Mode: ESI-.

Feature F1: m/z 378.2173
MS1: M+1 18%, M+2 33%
55.0865: 190; 116.0723: 678 (C5H10NO2-); 130.0884: 282 (C6H12NO2-); 185.1669: 250 (C10H21N2O-); 298.2507: 216 (C16H32N3O2-); 342.2409: 999 (C17H32N3O4-); 355.2851: 227
-> Ion C17H33ClN3O4-, likely [M+Cl]- of C17H33N3O4; structure open. Eluted at 2.0 min. Energy setting: 77.

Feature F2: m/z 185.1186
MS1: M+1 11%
94.0938: 163; 139.1135: 436 (C9H15O-); 141.0932: 434 (C8H13O2-); 185.1182: 999 (precursor)
-> The ion is C10H17O3-. Eluted at 2.0 min. Energy setting: 77.

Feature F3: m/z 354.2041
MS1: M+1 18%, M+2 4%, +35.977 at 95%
82.0302: 80 (C4H4NO-); 118.8962: 39; 127.0515: 119 (C5H7N2O2-); 130.0875: 999 (C6H12NO2-); 169.0981: 59 (C8H13N2O2-); 179.1192: 51 (C10H15N2O-); 180.1038: 140 (C10H14NO2-); 197.1294: 163 (C10H17N2O2-); 199.1823: 80 (C11H23N2O-); 223.1085: 456 (C11H15N2O3-); 310.2131: 220 (C16H28N3O3-); 354.2043: 392 (precursor)
-> The ion is C17H28N3O5-. Eluted at 2.1 min. Energy setting: 77.

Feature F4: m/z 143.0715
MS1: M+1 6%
59.0140: 113 (C2H3O2-); 71.0505: 123 (C4H7O-); 96.0920: 70; 97.0663: 80 (C6H9O-); 99.0817: 999 (C6H11O-); 125.0611: 193 (C7H9O2-); 143.0716: 944 (precursor)
-> The ion is C7H11O3-. Eluted at 2.2 min. Energy setting: 77.

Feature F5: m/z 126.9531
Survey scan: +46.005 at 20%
44.9985: 45 (CHO2-); 46.9961: 40 (CH3S-); 63.9626: 74; 79.9575: 999; 80.9653: 565 (HO3S-); 103.0075: 26; 126.9532: 559 (precursor)
-> Ion CH3O3S2-, likely [M-H]- of CH4O3S2; structure open. Eluted at 2.2 min. Energy setting: 77.
Candidates for CH4O3S2 [M-H]-, with the chance of each: 38% sulfanylmethanesulfonic acid, O=S(=O)(O)CS; 37% sulfosulfanylmethane, CSS(=O)(=O)O; 25% not listed

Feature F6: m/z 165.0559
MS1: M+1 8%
72.9934: 327 (C2HO3-); 82.0412: 248; 99.1070: 253; 119.0503: 552 (C8H7O-); 147.0459: 999 (C9H7O2-); 165.0560: 624 (precursor)
-> The ion is C9H9O3-. Eluted at 2.3 min. Energy setting: 77.

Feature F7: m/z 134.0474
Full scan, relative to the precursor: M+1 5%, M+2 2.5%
41.0146: 8; 65.0146: 25 (C3HN2-); 68.0254: 7; 79.9575: 12; 80.9653: 52; 92.0258: 24 (C4H2N3-); 106.9035: 7; 107.0366: 107 (C4H3N4-); 134.0474: 999 (precursor)
-> C5H5N5, seen as [M-H]-; assigned to Adenine, Nc1nc[nH]c2ncnc1-2. Eluted at 2.3 min. Energy setting: 77.
Candidates for C5H5N5 [M-H]-, with the chance of each: 90% Adenine, Nc1nc[nH]c2ncnc1-2; 10% not listed

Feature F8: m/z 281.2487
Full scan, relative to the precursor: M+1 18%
84.8721: 27; 102.1235: 32; 209.1548: 73 (C13H21O2-); 281.2487: 999 (precursor)
-> The ion is C18H33O2-. Possibly formed in the source. Eluted at 2.4 min. Energy setting: 77.

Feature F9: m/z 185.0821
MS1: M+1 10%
41.9307: 74; 67.9479: 67; 107.1464: 72; 141.0923: 999 (C8H13O2-); 185.0819: 490 (precursor)
-> Ion C9H13O4-, likely [M-H]- of C9H14O4; structure open. Eluted at 2.7 min. Energy setting: 77.

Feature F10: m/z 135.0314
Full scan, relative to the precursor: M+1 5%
41.0146: 10; 64.0067: 10; 65.0146: 104 (C3HN2-); 66.0099: 48; 92.0256: 441 (C4H2N3-); 133.0159: 9; 135.0315: 999 (precursor)
-> The ion is C5H3N4O-. Class: Imidazopyrimidines. Eluted at 2.8 min. Energy setting: 77.

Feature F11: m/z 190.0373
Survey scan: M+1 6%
105.0985: 163; 119.0369: 224 (C5H3N4-); 146.1897: 178; 147.0320: 999; 148.0156: 205; 186.1263: 168; 190.0375: 752 (precursor)
-> Ion C7H4N5O2-, likely [M-H]- of C7H5N5O2; structure open. Eluted at 2.9 min. Energy setting: 77.
Candidates for C7H5N5O2 [M-H]-, with the chance of each: 35% 2-amino-4-oxo-1H-pteridine-6-carbaldehyde, Nc1nc(=O)c2nc(C=O)cnc2[nH]1; 9% 7-amino-8H-pyrazino[2,3-e][1,3]diazepine-5,9-dione, Nc1nc(=O)c2nccnc2c(=O)[nH]1; 4% ADG, NC(=O)C1=C2C(=O)N=C(N)N=C2N=C1; 4% 2-amino-7-methylpteridine-4,6-dione, CC1=NC2=NC(N)=NC(=O)C2=NC1=O; 48% not listed

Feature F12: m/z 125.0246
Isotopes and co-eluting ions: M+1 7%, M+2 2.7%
41.0033: 330 (C2HO-); 81.0347: 956 (C5H5O-); 108.9105: 159; 125.0250: 999 (precursor)
-> The ion is C6H5O3-. Eluted at 2.9 min. Energy setting: 77.

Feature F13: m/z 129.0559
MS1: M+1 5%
85.0664: 251 (C5H9O-); 111.0456: 277 (C6H7O2-); 129.0563: 999 (precursor)
-> Ion C6H9O3-, likely [M-H]- of C6H10O3; structure open. Eluted at 3.3 min. Energy setting: 77.
Candidates for C6H10O3 [M-H]-, with the chance of each: 8% 6-Oxohexanoic acid, O=CCCCCC(=O)O; 5% 4-keto-n-caproic acid, CCC(=O)CCC(=O)O; 3% 2-methyl-4-oxopentanoic acid, CC(=O)CC(C)C(=O)O; 84% not listed

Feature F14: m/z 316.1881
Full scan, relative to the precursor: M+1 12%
76.9439: 160; 130.0878: 999 (C6H12NO2-); 159.8841: 187; 162.0532: 181; 185.1669: 430 (C10H21N2O-); 242.1878: 290 (C12H24N3O2-); 286.1773: 270 (C13H24N3O4-); 290.8966: 202; 311.3306: 211; 316.1884: 442 (precursor)
-> Ion C14H26N3O5-, likely [M-H]- of C14H27N3O5; structure open. Class: Carboxylic acids and derivatives. Eluted at 4.0 min. Energy setting: 77.
Candidates for C14H27N3O5 [M-H]-, with the chance of each: 11% Ser-Val-Ile, CCC(C)C(NC(=O)C(NC(=O)C(N)CO)C(C)C)C(=O)O; 7% Ser-Val-Leu, CC(C)CC(NC(=O)C(NC(=O)C(N)CO)C(C)C)C(=O)O; 82% not listed

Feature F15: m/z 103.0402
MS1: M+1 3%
40.9137: 81; 57.0346: 865 (C3H5O-); 83.0379: 80; 103.0403: 999 (precursor)
-> The ion is C4H7O3-. Eluted at 4.8 min. Energy setting: 77.

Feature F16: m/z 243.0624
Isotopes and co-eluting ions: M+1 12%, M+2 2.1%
59.0140: 307 (C2H3O2-); 83.8859: 111; 84.0789: 108; 84.9078: 99; 110.0249: 131 (C5H4NO2-); 111.0200: 139 (C4H3N2O2-); 119.0898: 99; 129.0737: 121; 153.0307: 999 (C6H5N2O3-); 183.0414: 112 (C7H7N2O4-)
-> The ion is C9H11N2O6-. Eluted at 5.1 min. Energy setting: 77.

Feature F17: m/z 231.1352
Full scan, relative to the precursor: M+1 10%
61.9882: 384; 69.8778: 257; 96.1033: 326; 129.9740: 279; 130.0879: 999 (C6H12NO2-); 143.1193: 471 (C7H15N2O-); 187.1095: 869 (C8H15N2O3-)
-> The ion is C10H19N2O4-. Class: Carboxylic acids and derivatives. Eluted at 5.2 min. Energy setting: 77.

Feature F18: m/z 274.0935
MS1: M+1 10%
58.0300: 82 (C2H4NO-); 71.0142: 96 (C3H3O2-); 89.0245: 999 (C3H5O3-); 100.0404: 93 (C4H6NO2-); 142.0516: 61 (C6H8NO3-); 202.0715: 96 (C8H12NO5-); 255.3031: 55; 274.0938: 611 (precursor)
-> Ion C11H16NO7-, likely [M-H]- of C11H17NO7; structure open. Eluted at 5.5 min. Energy setting: 77.
Candidates for C11H17NO7 [M-H]-, with the chance of each: 43% CC(O)=NC1C2OCC(O2)C(O)C1OC(C)C(=O)O; 6% CC(=O)NC1C2COC(O2)C(O)C1OC(C)C(=O)O; 51% not listed

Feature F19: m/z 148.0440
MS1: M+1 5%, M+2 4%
46.9962: 999 (CH3S-); 100.0406: 29; 148.0435: 53 (precursor)
-> C5H11NO2S, seen as [M-H]-; assigned to Methionine, CSCCC(N)C(=O)O. Class: Carboxylic acids and derivatives. Eluted at 6.3 min. Energy setting: 77.
Candidates for C5H11NO2S [M-H]-, with the chance of each: 90% Methionine, CSCCC(N)C(=O)O; 10% not listed

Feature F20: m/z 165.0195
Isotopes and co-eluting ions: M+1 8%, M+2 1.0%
77.0399: 30; 121.0297: 999 (C7H5O2-); 165.0197: 70 (precursor)
-> Ion C8H5O4-, likely [M-H]- of C8H6O4; structure open. Eluted at 6.8 min. Energy setting: 77.
Candidates for C8H6O4 [M-H]-, with the chance of each: 30% Terephthalic acid, O=C(O)c1ccc(C(=O)O)cc1; 70% not listed

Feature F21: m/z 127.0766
44.9983: 594 (CHO2-); 59.0141: 198 (C2H3O2-); 70.9081: 136; 127.0767: 999 (precursor)
-> The ion is C7H11O2-. Eluted at 7.0 min. Energy setting: 77.

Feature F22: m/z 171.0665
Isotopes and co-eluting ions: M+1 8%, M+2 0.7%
127.0767: 999 (C7H11O2-); 171.0666: 189 (precursor)
-> Ion C8H11O4-, likely [M-H]- of C8H12O4; structure open. Eluted at 7.0 min. Energy setting: 77.

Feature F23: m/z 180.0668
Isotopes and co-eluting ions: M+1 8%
61.9882: 61; 72.0091: 439 (C2H2NO2-); 74.0249: 129 (C2H4NO2- glycinate); 93.0347: 267 (C6H5O-); 99.1268: 51; 106.0428: 81; 119.0503: 742 (C8H7O-); 124.0488: 59; 136.0768: 55 (C8H10NO-); 163.0404: 999 (C9H7O3-); 180.0671: 960 (precursor)
-> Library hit: Tyrosine; C9H11NO3; [M-H]-; NC(Cc1ccc(O)cc1)C(=O)O. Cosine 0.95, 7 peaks. Eluted at 7.5 min. Energy setting: 77.

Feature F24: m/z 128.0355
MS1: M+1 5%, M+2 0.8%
82.0299: 9 (C4H4NO-); 84.0456: 8 (C4H6NO-); 128.0355: 999 (precursor)
-> The ion is C5H6NO3-. Class: Carboxylic acids and derivatives. Eluted at 7.5 min. Energy setting: 77.

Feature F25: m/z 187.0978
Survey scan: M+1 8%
97.0664: 122 (C6H9O-); 123.0811: 105 (C8H11O-); 125.0974: 999 (C8H13O-); 187.0982: 388 (precursor)
-> C9H16O4, seen as [M-H]-; assigned to Azelaic acid, O=C(O)CCCCCCCC(=O)O. Class: Fatty Acyls. Eluted at 7.8 min. Energy setting: 77.
Candidates for C9H16O4 [M-H]-, with the chance of each: 91% Azelaic acid, O=C(O)CCCCCCCC(=O)O; 9% not listed

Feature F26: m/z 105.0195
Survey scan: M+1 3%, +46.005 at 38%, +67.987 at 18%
44.9984: 280 (CHO2-); 59.0140: 326 (C2H3O2-); 75.0090: 337 (C2H3O3-); 105.0194: 999 (precursor)
-> The ion is C3H5O4-. Class: Organooxygen compounds. Eluted at 7.9 min. Energy setting: 77.

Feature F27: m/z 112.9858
41.9986: 324; 66.0963: 110; 68.9960: 999 (CF3-); 112.9855: 116 (precursor)
-> Ion C2F3O2-, likely [M-H]- of C2HF3O2; structure open. Class: Carboxylic acids and derivatives. Eluted at 7.9 min. Energy setting: 77.
Candidates for C2HF3O2 [M-H]-, with the chance of each: 49% Trifluoroacetic acid, O=C(O)C(F)(F)F; 10% 2,2-difluoro-2-hydroxyacetyl fluoride, O=C(F)C(O)(F)F; 5% difluoromethyl carbonofluoridate, O=C(F)OC(F)F; 36% not listed

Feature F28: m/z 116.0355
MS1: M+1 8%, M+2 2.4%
41.9986: 839 (CNO-); 69.9254: 85; 72.0456: 690 (C3H6NO-); 73.0299: 203 (C3H5O2-); 74.0248: 240 (C2H4NO2-); 98.0249: 999 (C4H4NO2-); 99.0090: 123 (C4H3O3-); 101.9743: 94; 116.0358: 737 (precursor)
-> The ion is C4H6NO3-. Eluted at 7.9 min. Energy setting: 77.

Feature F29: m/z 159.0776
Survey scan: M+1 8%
49.0148: 33; 51.0686: 38; 59.0140: 77; 72.0456: 85 (C3H6NO-); 87.0566: 131 (C3H7N2O-); 88.0405: 695 (C3H6NO2-); 98.0613: 91 (C5H8NO-); 105.8979: 40; 115.0882: 481 (C5H11N2O-); 116.9290: 62; 159.0778: 999 (precursor)
-> C6H12N2O3, seen as [M-H]-. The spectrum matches alanyl-L-alanine, CC(N)C(=O)NC(C)C(=O)O (MSI level 2). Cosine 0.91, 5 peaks. Eluted at 9.1 min. Energy setting: 77.

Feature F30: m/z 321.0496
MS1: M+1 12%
78.9591: 999 (O3P- metaphosphate); 96.9702: 194 (H2O4P- dihydrogen phosphate); 125.0358: 319 (C5H5N2O2-); 176.9955: 92 (C5H6O5P-); 183.9800: 86; 195.0070: 213 (C5H8O6P-); 321.0529: 99 (precursor)
-> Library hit: Thymidine 5'-monophosphate; C10H15N2O8P; [M-H]-; Cc1cn(C2CC(O)C(COP(=O)(O)O)O2)c(=O)[nH]c1=O. Class: Pyrimidine nucleotides. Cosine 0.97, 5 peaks. Eluted at 10.3 min. Energy setting: 77.

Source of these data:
Organism: Escherichia coli
Mass spectrometer: Thermo Orbitrap Exploris 240
Preparation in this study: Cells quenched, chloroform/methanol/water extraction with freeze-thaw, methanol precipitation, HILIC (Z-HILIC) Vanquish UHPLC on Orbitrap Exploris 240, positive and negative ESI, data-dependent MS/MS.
Time: 4 h
Dose: 4x MIC
Strain: clinical isolate
Material: bacterial cell pellet
Dataset: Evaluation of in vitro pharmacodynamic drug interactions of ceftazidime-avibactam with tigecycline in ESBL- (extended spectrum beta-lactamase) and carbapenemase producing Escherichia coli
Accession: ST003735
